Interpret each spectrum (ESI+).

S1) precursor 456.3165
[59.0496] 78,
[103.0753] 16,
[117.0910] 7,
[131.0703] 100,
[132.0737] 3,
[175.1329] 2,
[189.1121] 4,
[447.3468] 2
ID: C21H46NO9+; most likely C21H42O9 as [M+NH4]+. No structure assigned. RT = 4.2 min.
Chance of each structure for C21H42O9 [M+NH4]+: CC(O)COC(C)COC(C)COC(C)COC(C)COC(C)COC(C)C(=O)O (in silico), p=15% | CC(O)COC(C)COC(C)COC(C)COC(C)COC(C)COCCC(=O)O, p=5% | not listed, p=80%
Fragment ions: m/z 59.0496 C3H7O+ | m/z 103.0753 C5H11O2+ | m/z 117.0910 C6H13O2+ | m/z 131.0703 C6H11O3+ | m/z 189.1121 C9H17O4+

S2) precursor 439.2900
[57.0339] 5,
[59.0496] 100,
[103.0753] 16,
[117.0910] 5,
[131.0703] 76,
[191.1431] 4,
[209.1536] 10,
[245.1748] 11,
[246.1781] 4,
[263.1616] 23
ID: C21H43O9+; most likely C21H42O9 as [M+H]+. No structure assigned. RT = 4.2 min.
Fragment ions: m/z 57.0339 C3H5O+ | m/z 59.0496 C3H7O+ | m/z 103.0753 C5H11O2+ | m/z 117.0910 C6H13O2+ | m/z 131.0703 C6H11O3+ | m/z 191.1431 C13H19O+ | m/z 209.1536 C13H21O2+ | m/z 245.1748 C13H25O4+ (loss of C8H18O5)

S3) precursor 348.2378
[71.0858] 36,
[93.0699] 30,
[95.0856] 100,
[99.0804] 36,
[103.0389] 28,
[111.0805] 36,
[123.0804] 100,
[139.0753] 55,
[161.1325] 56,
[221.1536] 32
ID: C17H34NO6+; most likely C17H30O6 as [M+NH4]+. No structure assigned. RT = 4.3 min.
Fragment ions: m/z 71.0858 C5H11+ | m/z 93.0699 C7H9+ | m/z 95.0856 C7H11+ | m/z 99.0804 C6H11O+ | m/z 103.0389 C4H7O3+ | m/z 111.0805 C7H11O+ | m/z 123.0804 C8H11O+ | m/z 139.0753 C8H11O2+ | m/z 161.1325 C12H17+ (loss of C5H17NO6) | m/z 221.1536 C14H21O2+ (loss of C3H13NO4)

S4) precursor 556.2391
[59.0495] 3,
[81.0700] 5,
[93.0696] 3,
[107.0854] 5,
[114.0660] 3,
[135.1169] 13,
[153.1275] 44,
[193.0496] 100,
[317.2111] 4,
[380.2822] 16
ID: C26H38NO12+; most likely C26H34O12 as [M+NH4]+. No structure assigned. RT = 4.3 min.
Fragment ions: m/z 81.0700 C6H9+ | m/z 107.0854 C8H11+ | m/z 135.1169 C10H15+ | m/z 153.1275 C10H17O+ | m/z 193.0496 C10H9O4+ | m/z 317.2111 C20H29O3+

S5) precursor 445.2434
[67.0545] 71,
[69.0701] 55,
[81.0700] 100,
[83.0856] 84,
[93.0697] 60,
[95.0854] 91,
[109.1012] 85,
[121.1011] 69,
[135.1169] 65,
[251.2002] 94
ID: Ion formula C22H37O9+; adduct and structure open. RT = 4.4 min.
Fragment ions: m/z 67.0545 C5H7+ | m/z 69.0701 C5H9+ | m/z 81.0700 C6H9+ | m/z 83.0856 C6H11+ | m/z 93.0697 C7H9+ | m/z 95.0854 C7H11+ | m/z 109.1012 C8H13+ | m/z 121.1011 C9H13+ | m/z 135.1169 C10H15+ | m/z 251.2002 C16H27O2+ (loss of C6H10O7)

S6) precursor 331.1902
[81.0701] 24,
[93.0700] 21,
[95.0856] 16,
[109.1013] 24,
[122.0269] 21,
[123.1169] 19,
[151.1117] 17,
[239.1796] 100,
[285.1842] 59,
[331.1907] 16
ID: The ion is best explained as C20H27O4+. RT = 4.4 min.
Fragment ions: m/z 81.0701 C6H9+ | m/z 93.0700 C7H9+ | m/z 95.0856 C7H11+ | m/z 109.1013 C8H13+ | m/z 123.1169 C9H15+ | m/z 151.1117 C10H15O+ (loss of C10H12O3) | m/z 239.1796 C18H23+ (loss of C2H4O4) | m/z 285.1842 C19H25O2+ (loss of CH2O2) | m/z 331.1907 C20H27O4+ precursor

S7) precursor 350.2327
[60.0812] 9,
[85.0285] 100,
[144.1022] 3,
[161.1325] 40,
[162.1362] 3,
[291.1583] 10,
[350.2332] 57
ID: Ion formula C20H32NO4+; adduct and structure open. Likely class: Fatty Acyls. RT = 4.4 min.
Fragment ions: m/z 60.0812 C3H10N+ | m/z 85.0285 C4H5O2+ | m/z 161.1325 C12H17+ (loss of C8H15NO4) | m/z 291.1583 C17H23O4+ (loss of C3H9N) | m/z 350.2332 C20H32NO4+ precursor

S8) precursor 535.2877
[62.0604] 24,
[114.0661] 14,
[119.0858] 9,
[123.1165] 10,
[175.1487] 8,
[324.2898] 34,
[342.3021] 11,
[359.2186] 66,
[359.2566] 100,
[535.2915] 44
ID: C27H44NaO9+; most likely C27H44O9 as [M+Na]+. No structure assigned. RT = 4.5 min.
Fragment ions: m/z 119.0858 C9H11+ | m/z 123.1165 C9H15+ | m/z 175.1487 C13H19+ | m/z 359.2186 C20H32NaO4+ (loss of C7H12O5) | m/z 359.2566 C21H36NaO3+ (loss of C6H8O6) | m/z 535.2915 C27H44NaO9+ precursor

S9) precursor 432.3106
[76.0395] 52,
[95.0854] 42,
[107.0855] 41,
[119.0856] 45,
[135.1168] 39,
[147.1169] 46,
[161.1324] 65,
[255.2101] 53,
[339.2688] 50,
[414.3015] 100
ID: Ion formula C26H42NO4+; adduct and structure open. RT = 4.5 min.
Fragment ions: m/z 76.0395 C2H6NO2+ | m/z 95.0854 C7H11+ | m/z 107.0855 C8H11+ | m/z 119.0856 C9H11+ | m/z 135.1168 C10H15+ | m/z 147.1169 C11H15+ | m/z 161.1324 C12H17+ | m/z 255.2101 C19H27+ (loss of C7H15NO4) | m/z 339.2688 C24H35O+ (loss of C2H7NO3) | m/z 414.3015 C26H40NO3+ (loss of H2O)

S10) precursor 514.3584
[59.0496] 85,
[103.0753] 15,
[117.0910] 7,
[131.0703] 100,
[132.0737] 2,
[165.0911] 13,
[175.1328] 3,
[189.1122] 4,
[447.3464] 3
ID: C24H52NO10+; most likely C24H48O10 as [M+NH4]+. No structure assigned. RT = 4.6 min.
Chance of each structure for C24H48O10 [M+NH4]+: CC(O)COC(C)COC(C)COC(C)COC(C)COC(C)COC(C)COC(C)C(=O)O (in silico), p=16% | CC(O)COC(C)COC(C)COC(C)C(=O)OC(C)COC(C)COC(C)COC(C)CO, p=8% | CC(O)COC(C)COC(C)COC(C)COC(C)COC(C)COC(C)COCCC(=O)O, p=4% | not listed, p=72%
Fragment ions: m/z 59.0496 C3H7O+ | m/z 103.0753 C5H11O2+ | m/z 117.0910 C6H13O2+ | m/z 131.0703 C6H11O3+ | m/z 165.0911 C10H13O2+

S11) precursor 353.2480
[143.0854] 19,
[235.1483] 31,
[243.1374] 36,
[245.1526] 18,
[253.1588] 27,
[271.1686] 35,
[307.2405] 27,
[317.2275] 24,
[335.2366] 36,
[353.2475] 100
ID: Ion formula C24H33O2+; adduct and structure open. RT = 4.6 min.
Fragment ions: m/z 143.0854 C11H11+ | m/z 235.1483 C18H19+ (loss of C6H14O2) | m/z 243.1374 C16H19O2+ (loss of C8H14) | m/z 245.1526 C16H21O2+ (loss of C8H12) | m/z 253.1588 C18H21O+ (loss of C6H12O) | m/z 271.1686 C18H23O2+ (loss of C6H10) | m/z 307.2405 C23H31+ (loss of CH2O2) | m/z 317.2275 C24H29+ (loss of 2 H2O) | m/z 335.2366 C24H31O+ (loss of H2O) | m/z 353.2475 C24H33O2+ precursor

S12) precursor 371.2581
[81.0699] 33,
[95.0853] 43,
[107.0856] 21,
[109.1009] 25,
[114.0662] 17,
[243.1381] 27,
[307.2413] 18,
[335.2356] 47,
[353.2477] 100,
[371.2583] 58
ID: Ion formula C24H35O3+; adduct and structure open. RT = 4.6 min.
Fragment ions: m/z 81.0699 C6H9+ | m/z 95.0853 C7H11+ | m/z 107.0856 C8H11+ | m/z 109.1009 C8H13+ | m/z 243.1381 C16H19O2+ (loss of C8H16O) | m/z 307.2413 C23H31+ (loss of CH2O2 + H2O) | m/z 335.2356 C24H31O+ (loss of 2 H2O) | m/z 353.2477 C24H33O2+ (loss of H2O) | m/z 371.2583 C24H35O3+ precursor

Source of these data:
Species: Homo sapiens
Mass spectrometer: Q Exactive
Study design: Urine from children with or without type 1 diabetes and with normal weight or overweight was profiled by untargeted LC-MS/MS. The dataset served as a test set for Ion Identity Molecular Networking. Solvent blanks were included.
Method: C18 RP-UHPLC, positive mode, Q Exactive
Clinical group: type 1 diabetes, overweight
Material: urine
Study: IIN - Seed Urine Data
Keywords: Urine, Diabetes, Human
